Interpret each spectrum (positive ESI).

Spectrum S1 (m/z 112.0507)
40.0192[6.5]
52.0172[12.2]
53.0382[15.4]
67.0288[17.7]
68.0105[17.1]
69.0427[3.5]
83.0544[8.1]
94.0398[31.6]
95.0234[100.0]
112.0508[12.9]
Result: [M+H]+, C4H5N3O, c1(=O)nc(N)cc[nH]1, Cytosine [level 2]. (Organoheterocyclic compounds > Diazines). Eluted at 0.6 min.
Annotated peaks: 112.0508 C4H6N3O+ precursor | 95.0234 C4H3N2O+ loss of NH3 | 94.0398 C4H4N3+ loss of H2O | 67.0288 C3H3N2+ loss of CH3NO | 40.0192 C2H2N+ loss of C2H4N2O

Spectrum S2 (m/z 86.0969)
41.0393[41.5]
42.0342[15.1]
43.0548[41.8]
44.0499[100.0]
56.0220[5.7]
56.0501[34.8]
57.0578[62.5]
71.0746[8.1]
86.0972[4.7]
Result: Composition C5H12N+; not identified further. May be an in-source fragment. Estimated probability 1.00. Eluted at 0.8 min.
Annotated peaks: 86.0972 C5H12N+ precursor | 56.0501 C3H6N+ loss of C2H6 | 44.0499 C2H6N+ loss of C3H6 | 43.0548 C3H7+ loss of C2H5N | 42.0342 C2H4N+ loss of C3H8 | 41.0393 C3H5+ loss of C2H7N

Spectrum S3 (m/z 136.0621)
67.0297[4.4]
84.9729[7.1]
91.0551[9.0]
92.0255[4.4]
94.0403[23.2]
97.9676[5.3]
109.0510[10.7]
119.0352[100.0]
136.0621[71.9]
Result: Composition C5H6N5+; not identified further. Likely class: Imidazopyrimidines. Estimated probability 1.00. Eluted at 0.9 min.
Annotated peaks: 136.0621 C5H6N5+ precursor | 119.0352 C5H3N4+ loss of NH3 | 109.0510 C4H5N4+ loss of HCN | 94.0403 C4H4N3+ loss of CH2N2 | 92.0255 C4H2N3+ loss of CH4N2 | 67.0297 C3H3N2+ loss of C2H3N3

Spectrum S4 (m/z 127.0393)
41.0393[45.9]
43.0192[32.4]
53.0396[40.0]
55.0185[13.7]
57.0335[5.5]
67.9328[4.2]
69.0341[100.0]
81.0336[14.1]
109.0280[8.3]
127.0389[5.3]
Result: Composition C6H7O3+; not identified further. Estimated probability 1.00. Eluted at 0.9 min.
Annotated peaks: 127.0389 C6H7O3+ precursor | 109.0280 C6H5O2+ loss of H2O | 81.0336 C5H5O+ loss of CH2O2 | 69.0341 C4H5O+ loss of C2H2O2 | 57.0335 C3H5O+ loss of C3H2O2 | 55.0185 C3H3O+ loss of C3H4O2 | 53.0396 C4H5+ loss of C2H2O3 | 41.0393 C3H5+ loss of C3H2O3

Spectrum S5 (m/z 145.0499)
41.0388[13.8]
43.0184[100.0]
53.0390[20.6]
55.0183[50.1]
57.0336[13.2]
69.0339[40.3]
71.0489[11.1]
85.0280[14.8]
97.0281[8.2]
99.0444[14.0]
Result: Composition C6H9O4+; not identified further. Estimated probability 0.99. Eluted at 1.0 min.
Annotated peaks: 99.0444 C5H7O2+ loss of CH2O2 | 97.0281 C5H5O2+ loss of CH4O2 | 85.0280 C4H5O2+ loss of C2H4O2 | 71.0489 C4H7O+ loss of C2H2O3 | 69.0339 C4H5O+ loss of C2H4O3 | 57.0336 C3H5O+ loss of C3H4O3 | 55.0183 C3H3O+ loss of C3H6O3 | 53.0390 C4H5+ loss of C2H4O4 | 43.0184 C2H3O+ | 41.0388 C3H5+

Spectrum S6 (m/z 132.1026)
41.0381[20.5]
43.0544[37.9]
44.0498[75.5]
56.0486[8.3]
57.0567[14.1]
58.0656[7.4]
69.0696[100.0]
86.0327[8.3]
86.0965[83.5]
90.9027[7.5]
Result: Formula C6H13NO2, ion [M+H]+. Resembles Isoleucine (CCC(C)C(N)C(=O)O) but not peak for peak; possibly an isomer. Compound class: Organic acids and derivatives > Carboxylic acids and derivatives. Eluted at 1.0 min.
Annotated peaks: 86.0965 C5H12N+ loss of CH2O2 | 69.0696 C5H9+ loss of CH5NO2 | 58.0656 C3H8N+ loss of C3H6O2 | 56.0486 C3H6N+ loss of C3H8O2 | 44.0498 C2H6N+ loss of C4H8O2 | 41.0381 C3H5+ loss of C3H9NO2

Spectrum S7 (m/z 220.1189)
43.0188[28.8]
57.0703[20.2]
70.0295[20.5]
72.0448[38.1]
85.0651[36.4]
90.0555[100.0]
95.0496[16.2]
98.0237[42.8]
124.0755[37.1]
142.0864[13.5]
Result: Level 2: pantothenic acid | C9H17NO5 | [M+H]+ | CC(C)(CO)C(O)C(=O)NCCC(=O)O. (Organic oxygen compounds > Organooxygen compounds). Eluted at 2.2 min.
Annotated peaks: 142.0864 C7H12NO2+ loss of C2H6O3 | 124.0755 C7H10NO+ loss of C2H8O4 | 98.0237 C4H4NO2+ | 95.0496 C6H7O+ | 90.0555 C3H8NO2+ | 85.0651 C5H9O+ | 72.0448 C3H6NO+ | 70.0295 C3H4NO+ | 57.0703 C4H9+ | 43.0188 C2H3O+

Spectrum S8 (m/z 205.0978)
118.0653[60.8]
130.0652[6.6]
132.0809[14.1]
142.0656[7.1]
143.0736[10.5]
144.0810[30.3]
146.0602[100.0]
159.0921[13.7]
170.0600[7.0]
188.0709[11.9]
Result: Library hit: Tryptophan; C11H12N2O2; [M+H]+; NC(Cc1c[nH]c2ccccc12)C(=O)O. Compound class: Organoheterocyclic compounds / Indoles and derivatives. Eluted at 2.3 min.
Annotated peaks: 188.0709 C11H10NO2+ loss of NH3 | 170.0600 C11H8NO+ loss of H2O + NH3 | 159.0921 C10H11N2+ tryptophan immonium | 146.0602 C9H8NO+ loss of C2H5NO | 144.0810 C10H10N+ loss of CH3NO2 | 143.0736 C10H9N+• | 142.0656 C10H8N+ loss of CH5NO2 | 132.0809 C9H10N+ from *Cc1c[nH]c2ccccc12 | 130.0652 C9H8N+ indolylmethyl (quinolinium) | 118.0653 C8H8N+ from *c1c[nH]c2ccccc12

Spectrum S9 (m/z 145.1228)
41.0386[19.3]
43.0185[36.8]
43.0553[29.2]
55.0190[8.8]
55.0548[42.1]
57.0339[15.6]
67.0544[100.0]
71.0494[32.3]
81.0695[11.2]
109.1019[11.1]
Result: Composition C8H17O2+; not identified further. Estimated probability 1.00. Eluted at 2.3 min.
Annotated peaks: 109.1019 C8H13+ loss of 2 H2O | 81.0695 C6H9+ loss of C2H8O2 | 71.0494 C4H7O+ loss of C4H10O | 67.0544 C5H7+ loss of C3H10O2 | 57.0339 C3H5O+ loss of C5H12O | 55.0548 C4H7+ loss of C4H10O2 | 43.0553 C3H7+ | 43.0185 C2H3O+ | 41.0386 C3H5+

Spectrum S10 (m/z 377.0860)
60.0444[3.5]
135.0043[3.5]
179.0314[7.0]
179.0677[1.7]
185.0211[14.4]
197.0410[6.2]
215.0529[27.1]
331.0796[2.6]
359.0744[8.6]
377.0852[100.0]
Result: Neutral formula C16H18O9 ([M+Na]+); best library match Chlorogenic Acid, SMILES O=C(C=Cc1ccc(O)c(O)c1)OC1CC(O)(C(=O)O)CC(O)C1O. Eluted at 2.4 min.
Annotated peaks: 377.0852 C16H18NaO9+ precursor | 359.0744 C16H16NaO8+ loss of H2O | 215.0529 C7H12NaO6+ | 185.0211 C9H6NaO3+ | 179.0314 C7H8NaO4+

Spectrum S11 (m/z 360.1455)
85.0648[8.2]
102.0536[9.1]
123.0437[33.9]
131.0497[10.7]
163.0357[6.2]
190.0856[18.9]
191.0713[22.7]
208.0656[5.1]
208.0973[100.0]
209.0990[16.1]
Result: Ion C19H22NO6+, likely [M+H]+ of C19H21NO6; structure open. Likely class: Flavonoids. Estimated probability 0.91. Eluted at 2.6 min.
Annotated peaks: 208.0973 C11H14NO3+ | 191.0713 C11H11O3+ | 131.0497 C9H7O+ | 123.0437 C7H7O2+ | 85.0648 C5H9O+
Structure candidates for C19H21NO6 [M+H]+, most likely first: Oc1ccc(C2Oc3cc(O)c(C4CCCN4)c(O)c3CC2O)cc1O (in silico), p=0.12 | Oc1ccc(C2Oc3c(c(O)cc(O)c3C3CCCN3)CC2O)cc1O (in silico), p=0.03 | something else, p=0.85

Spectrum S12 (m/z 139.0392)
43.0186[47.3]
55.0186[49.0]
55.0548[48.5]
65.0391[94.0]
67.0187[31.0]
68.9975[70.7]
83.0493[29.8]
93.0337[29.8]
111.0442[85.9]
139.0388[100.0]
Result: Composition C7H7O3+; not identified further. May be an in-source fragment. Estimated probability 1.00. Eluted at 2.6 min.
Annotated peaks: 139.0388 C7H7O3+ precursor | 111.0442 C6H7O2+ loss of CO | 93.0337 C6H5O+ loss of CH2O2 | 83.0493 C5H7O+ loss of C2O2 | 68.9975 C3HO2+ loss of C4H6O | 67.0187 C4H3O+ loss of C3H4O2 | 65.0391 C5H5+ loss of C2H2O3 | 55.0548 C4H7+ loss of C3O3 | 55.0186 C3H3O+ loss of C4H4O2 | 43.0186 C2H3O+ loss of C5H4O2

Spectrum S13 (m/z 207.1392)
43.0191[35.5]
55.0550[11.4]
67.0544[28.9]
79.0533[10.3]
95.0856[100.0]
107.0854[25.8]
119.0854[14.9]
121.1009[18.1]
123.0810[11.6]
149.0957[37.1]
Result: Composition C13H19O2+; not identified further. Estimated probability 1.00. Eluted at 2.6 min.
Annotated peaks: 149.0957 C10H13O+ loss of C3H6O | 123.0810 C8H11O+ loss of C5H8O | 121.1009 C9H13+ loss of C4H6O2 | 119.0854 C9H11+ loss of C4H8O2 | 107.0854 C8H11+ | 95.0856 C7H11+ | 67.0544 C5H7+ | 55.0550 C4H7+

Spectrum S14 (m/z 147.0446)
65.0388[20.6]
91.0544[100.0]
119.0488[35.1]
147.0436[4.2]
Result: Composition C9H7O2+; not identified further. Estimated probability 1.00. Eluted at 2.7 min.
Annotated peaks: 147.0436 C9H7O2+ precursor | 119.0488 C8H7O+ loss of CO | 91.0544 C7H7+ loss of C2O2 | 65.0388 C5H5+ loss of C4H2O2

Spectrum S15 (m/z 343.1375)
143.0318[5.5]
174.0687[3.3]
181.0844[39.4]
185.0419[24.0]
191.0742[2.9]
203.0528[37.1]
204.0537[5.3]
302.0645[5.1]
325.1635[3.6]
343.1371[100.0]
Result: Ion C14H24NaO8+, likely [M+Na]+ of C14H24O8; structure open. Estimated probability 0.95. Eluted at 2.8 min.
Annotated peaks: 343.1371 C14H24NaO8+ precursor | 203.0528 C6H12NaO6+ | 185.0419 C6H10NaO5+ | 181.0844 C8H14NaO3+ | 143.0318 C4H8NaO4+

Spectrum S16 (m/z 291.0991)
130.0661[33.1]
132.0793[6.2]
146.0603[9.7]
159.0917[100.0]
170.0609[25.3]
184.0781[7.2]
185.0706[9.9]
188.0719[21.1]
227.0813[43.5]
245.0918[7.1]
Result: Malonyltryptophan, O=C(O)CC(=O)NC(Cc1c[nH]c2ccccc12)C(=O)O or a close isomer (C14H14N2O5, [M+H]+). Estimated probability 0.90. Eluted at 3.0 min.
Annotated peaks: 245.0918 C13H13N2O3+ loss of CH2O2 | 227.0813 C13H11N2O2+ loss of CH2O2 + H2O | 188.0719 C11H10NO2+ | 185.0706 C11H9N2O+ | 170.0609 C11H8NO+ | 159.0917 C10H11N2+ | 146.0603 C9H8NO+ | 130.0661 C9H8N+
Structure candidates for C14H14N2O5 [M+H]+, most likely first: Malonyltryptophan, O=C(O)CC(=O)NC(Cc1c[nH]c2ccccc12)C(=O)O, p=0.33 | something else, p=0.67

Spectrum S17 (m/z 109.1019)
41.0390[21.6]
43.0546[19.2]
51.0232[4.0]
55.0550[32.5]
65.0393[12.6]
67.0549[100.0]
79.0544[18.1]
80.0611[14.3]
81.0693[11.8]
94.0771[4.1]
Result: Composition C8H13+; not identified further. Estimated probability 0.99. Eluted at 3.1 min.
Annotated peaks: 81.0693 C6H9+ loss of C2H4 | 79.0544 C6H7+ loss of C2H6 | 67.0549 C5H7+ loss of C3H6 | 65.0393 C5H5+ loss of C3H8 | 55.0550 C4H7+ loss of C4H6 | 43.0546 C3H7+ loss of C5H6 | 41.0390 C3H5+ loss of C5H8

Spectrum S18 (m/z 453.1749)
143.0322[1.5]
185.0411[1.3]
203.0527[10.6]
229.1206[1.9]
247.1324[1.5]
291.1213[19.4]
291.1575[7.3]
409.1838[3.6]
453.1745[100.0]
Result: Ion C20H30NaO10+, likely [M+Na]+ of C20H30O10; structure open. Estimated probability 0.99. Eluted at 3.2 min.
Annotated peaks: 453.1745 C20H30NaO10+ precursor | 409.1838 C19H30NaO8+ loss of CO2 | 291.1575 C15H24NaO4+ | 291.1213 C14H20NaO5+ | 229.1206 C13H18NaO2+ | 203.0527 C6H12NaO6+ | 143.0322 C4H8NaO4+
Structure candidates for C20H30O10 [M+Na]+, most likely first: CC(C=CC(=O)O)=CC=CCC(OC1OC(CO)C(O)C(O)C1O)C(C)CC(=O)O, p=0.10 | something else, p=0.90

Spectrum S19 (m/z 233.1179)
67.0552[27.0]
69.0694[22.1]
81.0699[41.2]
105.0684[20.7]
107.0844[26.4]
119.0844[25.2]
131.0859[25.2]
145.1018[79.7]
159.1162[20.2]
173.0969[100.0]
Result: Composition C14H17O3+; not identified further. Estimated probability 1.00. Eluted at 3.2 min.
Annotated peaks: 173.0969 C12H13O+ loss of C2H4O2 | 145.1018 C11H13+ loss of C3H4O3 | 131.0859 C10H11+ | 81.0699 C6H9+ | 69.0694 C5H9+ | 67.0552 C5H7+

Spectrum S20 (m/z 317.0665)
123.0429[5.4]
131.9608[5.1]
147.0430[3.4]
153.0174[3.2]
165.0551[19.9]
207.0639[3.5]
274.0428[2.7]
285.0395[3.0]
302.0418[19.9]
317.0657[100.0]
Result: Composition C16H13O7+; not identified further. Likely class: Flavonoids. Estimated probability 1.00. Eluted at 3.4 min.
Annotated peaks: 317.0657 C16H13O7+ precursor | 302.0418 C15H10O7+• | 285.0395 C15H9O6+ loss of CH4O | 165.0551 C9H9O3+

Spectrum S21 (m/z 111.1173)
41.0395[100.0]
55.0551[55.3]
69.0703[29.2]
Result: Composition C8H15+; not identified further. Estimated probability 1.00. Eluted at 3.5 min.
Annotated peaks: 69.0703 C5H9+ loss of C3H6 | 55.0551 C4H7+ loss of C4H8 | 41.0395 C3H5+ loss of C5H10

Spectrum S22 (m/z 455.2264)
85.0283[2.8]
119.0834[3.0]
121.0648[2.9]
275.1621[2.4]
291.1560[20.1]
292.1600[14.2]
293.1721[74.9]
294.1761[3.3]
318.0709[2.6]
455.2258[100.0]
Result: Ion C21H36NaO9+, likely [M+Na]+ of C21H36O9; structure open. Estimated probability 0.91. Eluted at 3.6 min.
Annotated peaks: 455.2258 C21H36NaO9+ precursor | 293.1721 C15H26NaO4+ | 291.1560 C15H24NaO4+

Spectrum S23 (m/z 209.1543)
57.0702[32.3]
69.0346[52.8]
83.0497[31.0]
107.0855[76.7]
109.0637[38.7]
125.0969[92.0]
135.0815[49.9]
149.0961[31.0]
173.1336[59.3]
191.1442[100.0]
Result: Ion C13H21O2+, likely [M+H]+ of C13H20O2; structure open. Estimated probability 0.81. Eluted at 3.8 min.
Annotated peaks: 191.1442 C13H19O+ loss of H2O | 173.1336 C13H17+ loss of 2 H2O | 149.0961 C10H13O+ loss of C3H8O | 135.0815 C9H11O+ loss of C4H10O | 125.0969 C8H13O+ loss of C5H8O | 107.0855 C8H11+ | 83.0497 C5H7O+ | 69.0346 C4H5O+ | 57.0702 C4H9+

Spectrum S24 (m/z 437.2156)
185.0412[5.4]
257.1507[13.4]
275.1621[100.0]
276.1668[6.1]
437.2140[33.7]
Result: Ion C21H34NaO8+, likely [M+Na]+ of C21H34O8; structure open. Estimated probability 0.96. Eluted at 4.0 min.
Annotated peaks: 437.2140 C21H34NaO8+ precursor | 275.1621 C15H24NaO3+ | 257.1507 C15H22NaO2+

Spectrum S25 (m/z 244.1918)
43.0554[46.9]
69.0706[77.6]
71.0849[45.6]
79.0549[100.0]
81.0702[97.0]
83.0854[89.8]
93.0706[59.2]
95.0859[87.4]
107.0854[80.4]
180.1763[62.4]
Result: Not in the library, but it fragments like Brassylic acid (O=C(O)CCCCCCCCCCCC(=O)O) offset by -0.9840 = +HN -O. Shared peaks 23, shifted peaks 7. Ion C13H26NO3+, neutral C13H25NO3. The link is tentative. Eluted at 4.2 min.
Annotated peaks: 180.1763 C12H22N+ loss of CH2O2 + H2O | 107.0854 C8H11+ | 95.0859 C7H11+ | 93.0706 C7H9+ | 83.0854 C6H11+ | 81.0702 C6H9+ | 79.0549 C6H7+ | 71.0849 C5H11+ | 69.0706 C5H9+

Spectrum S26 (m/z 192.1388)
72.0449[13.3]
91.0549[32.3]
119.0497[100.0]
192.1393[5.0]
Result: [M+H]+, C12H17NO, CCN(CC)C(=O)c1cccc(C)c1, DEET [level 2]. Eluted at 4.5 min.
Annotated peaks: 192.1393 C12H18NO+ precursor | 119.0497 C8H7O+ from *C(=O)c1cccc(C)c1 | 91.0549 C7H7+ from *c1cccc(C)c1 | 72.0449 C3H6NO+

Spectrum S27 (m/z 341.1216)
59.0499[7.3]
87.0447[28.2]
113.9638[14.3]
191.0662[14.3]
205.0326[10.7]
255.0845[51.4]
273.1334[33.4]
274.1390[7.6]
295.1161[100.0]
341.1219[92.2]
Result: Ion C14H22NaO8+, likely [M+Na]+ of C14H22O8; structure open. Estimated probability 0.92. Eluted at 4.5 min.
Annotated peaks: 341.1219 C14H22NaO8+ precursor | 295.1161 C13H20NaO6+ loss of CH2O2 | 273.1334 C13H21O6+ loss of CHNaO2 | 255.0845 C10H16NaO6+ loss of C4H6O2 | 205.0326 C5H10NaO7+ | 87.0447 C4H7O2+ | 59.0499 C3H7O+
Structure candidates for C14H22O8 [M+Na]+, most likely first: O=COCCCOC(=O)CCCCC(=O)OCCCOC=O (in silico), p=0.07 | CC(COC(=O)CCCCC(=O)OCC(C)OC=O)OC=O (in silico), p=0.04 | something else, p=0.89

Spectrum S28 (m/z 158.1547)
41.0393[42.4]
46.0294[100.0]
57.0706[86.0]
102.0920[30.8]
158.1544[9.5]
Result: Ion C9H20NO+, likely [M+H]+ of C9H19NO; structure open. Likely class: Carboxylic acids and derivatives. Estimated probability 0.99. Eluted at 4.6 min.
Annotated peaks: 158.1544 C9H20NO+ precursor | 102.0920 C5H12NO+ loss of C4H8 | 57.0706 C4H9+ | 46.0294 CH4NO+ | 41.0393 C3H5+

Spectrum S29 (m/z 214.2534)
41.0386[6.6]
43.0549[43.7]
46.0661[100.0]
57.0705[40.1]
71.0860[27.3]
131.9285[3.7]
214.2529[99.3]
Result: N,N-Dimethyldodecylamine, CCCCCCCCCCCCN(C)C or a close isomer (C14H31N, [M+H]+). Likely class: Organonitrogen compounds. Estimated probability 1.00. Eluted at 4.9 min.
Annotated peaks: 214.2529 C14H32N+ precursor | 71.0860 C5H11+ | 57.0705 C4H9+ | 46.0661 C2H8N+ | 43.0549 C3H7+ | 41.0386 C3H5+
Structure candidates for C14H31N [M+H]+, most likely first: N,N-Dimethyldodecylamine, CCCCCCCCCCCCN(C)C, p=1.00 | something else, p=0.00

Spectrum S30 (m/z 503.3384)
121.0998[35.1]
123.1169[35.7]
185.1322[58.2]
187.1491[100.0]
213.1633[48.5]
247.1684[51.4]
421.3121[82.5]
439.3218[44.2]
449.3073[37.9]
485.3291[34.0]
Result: Composition C30H47O6+; not identified further. Estimated probability 0.99. Eluted at 5.0 min.
Annotated peaks: 485.3291 C30H45O5+ loss of H2O | 449.3073 C30H41O3+ loss of 3 H2O | 439.3218 C29H43O3+ loss of CH2O2 + H2O | 421.3121 C29H41O2+ loss of CH6O4 | 213.1633 C16H21+ | 187.1491 C14H19+ | 185.1322 C14H17+ | 123.1169 C9H15+

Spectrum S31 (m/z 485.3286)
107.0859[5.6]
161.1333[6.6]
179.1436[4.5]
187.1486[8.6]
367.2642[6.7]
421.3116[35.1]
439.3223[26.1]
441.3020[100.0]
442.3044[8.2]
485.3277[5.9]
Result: Composition C30H45O5+; not identified further. Estimated probability 1.00. Eluted at 5.2 min.
Annotated peaks: 485.3277 C30H45O5+ precursor | 441.3020 C28H41O4+ loss of C2H4O | 439.3223 C29H43O3+ loss of CH2O2 | 421.3116 C29H41O2+ loss of CH2O2 + H2O | 367.2642 C25H35O2+ | 187.1486 C14H19+ | 179.1436 C12H19O+ | 161.1333 C12H17+ | 107.0859 C8H11+

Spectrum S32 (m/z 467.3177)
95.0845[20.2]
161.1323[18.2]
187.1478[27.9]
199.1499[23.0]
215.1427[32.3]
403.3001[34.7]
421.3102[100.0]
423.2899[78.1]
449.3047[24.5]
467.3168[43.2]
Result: Composition C30H43O4+; not identified further. Estimated probability 1.00. Eluted at 5.2 min.
Annotated peaks: 467.3168 C30H43O4+ precursor | 449.3047 C30H41O3+ loss of H2O | 423.2899 C28H39O3+ loss of C2H4O | 421.3102 C29H41O2+ loss of CH2O2 | 403.3001 C29H39O+ loss of CH2O2 + H2O | 215.1427 C15H19O+ | 187.1478 C14H19+ | 161.1323 C12H17+

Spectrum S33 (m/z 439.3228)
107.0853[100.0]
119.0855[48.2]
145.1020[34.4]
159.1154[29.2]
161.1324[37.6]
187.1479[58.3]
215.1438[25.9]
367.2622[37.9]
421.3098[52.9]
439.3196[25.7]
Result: Composition C29H43O3+; not identified further. Estimated probability 1.00. Co-elutes with S31, which gives this ion as a fragment: possibly formed in the source. Eluted at 5.2 min.
Annotated peaks: 439.3196 C29H43O3+ precursor | 421.3098 C29H41O2+ loss of H2O | 367.2622 C25H35O2+ loss of C4H8O | 215.1438 C15H19O+ | 187.1479 C14H19+ | 161.1324 C12H17+ | 145.1020 C11H13+ | 119.0855 C9H11+ | 107.0853 C8H11+

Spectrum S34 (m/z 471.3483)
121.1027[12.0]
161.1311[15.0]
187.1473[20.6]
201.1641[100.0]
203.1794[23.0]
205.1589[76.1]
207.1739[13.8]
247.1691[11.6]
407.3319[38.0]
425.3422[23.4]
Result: Composition C30H47O4+; not identified further. Likely class: Prenol lipids. Estimated probability 1.00. Eluted at 5.4 min.
Annotated peaks: 425.3422 C29H45O2+ loss of CH2O2 | 407.3319 C29H43O+ loss of CH2O2 + H2O | 247.1691 C16H23O2+ | 207.1739 C14H23O+ | 205.1589 C14H21O+ | 203.1794 C15H23+ | 201.1641 C15H21+
Structure candidates, most likely first: euscaphic acid, CC1CCC2(C(=O)O)CCC3(C)C(=CCC4C5(C)CC(O)C(O)C(C)(C)C5CCC43C)C2C1(C)O as [M+H-H2O]+, p=0.30 | Goreishic acid I, CC1=C2C3=CCC4C5(C)CC(O)C(O)C(C)(C)C5CCC4(C)C3(C)CCC2(C(=O)O)CCC1C as [M+H]+, p=0.04 | 3-Oxopomolic acid, CC1CCC2(C(=O)O)CCC3(C)C(=CCC4C5(C)CCC(=O)C(C)(C)C5CCC43C)C2C1(C)O as [M+H]+, p=0.03 | something else, p=0.63

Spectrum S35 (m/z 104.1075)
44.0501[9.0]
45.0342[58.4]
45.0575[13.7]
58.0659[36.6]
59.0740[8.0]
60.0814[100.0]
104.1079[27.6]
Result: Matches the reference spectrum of Choline. Formula C5H14NO, ion [M]+, structure C(O)C[N+](C)(C)C. Compound class: Organic nitrogen compounds > Organonitrogen compounds. Eluted at 5.5 min.
Annotated peaks: 104.1079 C5H14NO+ precursor | 60.0814 C3H10N+ protonated trimethylamine | 58.0659 C3H8N+ dimethyliminium | 45.0342 C2H5O+ loss of C3H9N | 44.0501 C2H6N+ loss of C3H8O

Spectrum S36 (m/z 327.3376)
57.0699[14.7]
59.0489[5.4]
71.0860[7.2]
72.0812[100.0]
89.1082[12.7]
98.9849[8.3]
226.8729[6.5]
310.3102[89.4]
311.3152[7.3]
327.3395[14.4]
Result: C20H42N2O, [M+H]+: palmitoylputrescine or an isomer (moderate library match). CCCCCCCCCCCCCCCC(=O)NCCCCN Chain, branch and double-bond positions are not determined. Eluted at 5.6 min.
Annotated peaks: 327.3395 C20H43N2O+ precursor | 310.3102 C20H40NO+ loss of NH3 | 89.1082 C4H13N2+ | 72.0812 C4H10N+ | 71.0860 C5H11+ | 57.0699 C4H9+

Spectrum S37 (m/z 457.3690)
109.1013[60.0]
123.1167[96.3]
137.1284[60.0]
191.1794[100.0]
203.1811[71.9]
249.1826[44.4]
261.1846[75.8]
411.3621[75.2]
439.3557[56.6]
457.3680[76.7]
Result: Composition C30H49O3+; not identified further. Estimated probability 1.00. Eluted at 5.6 min.
Annotated peaks: 457.3680 C30H49O3+ precursor | 439.3557 C30H47O2+ loss of H2O | 411.3621 C29H47O+ loss of CH2O2 | 261.1846 C17H25O2+ | 203.1811 C15H23+ | 191.1794 C14H23+ | 123.1167 C9H15+ | 109.1013 C8H13+

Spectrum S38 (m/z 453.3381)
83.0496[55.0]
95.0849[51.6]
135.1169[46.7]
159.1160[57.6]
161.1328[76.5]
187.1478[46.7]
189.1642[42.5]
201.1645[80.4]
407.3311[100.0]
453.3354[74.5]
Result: Composition C30H45O3+; not identified further. Estimated probability 0.99. Eluted at 5.7 min.
Annotated peaks: 453.3354 C30H45O3+ precursor | 407.3311 C29H43O+ loss of CH2O2 | 201.1645 C15H21+ | 189.1642 C14H21+ | 187.1478 C14H19+ | 161.1328 C12H17+ | 135.1169 C10H15+ | 95.0849 C7H11+ | 83.0496 C5H7O+

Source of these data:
Run type: pooled QC
Method: positive ESI, C18, iterative data-dependent MS/MS, collision energy 20 eV
Study: Apple Fruit Methanolic Extraction of Metabolites - Data Dependent LC-MSMS
Accession: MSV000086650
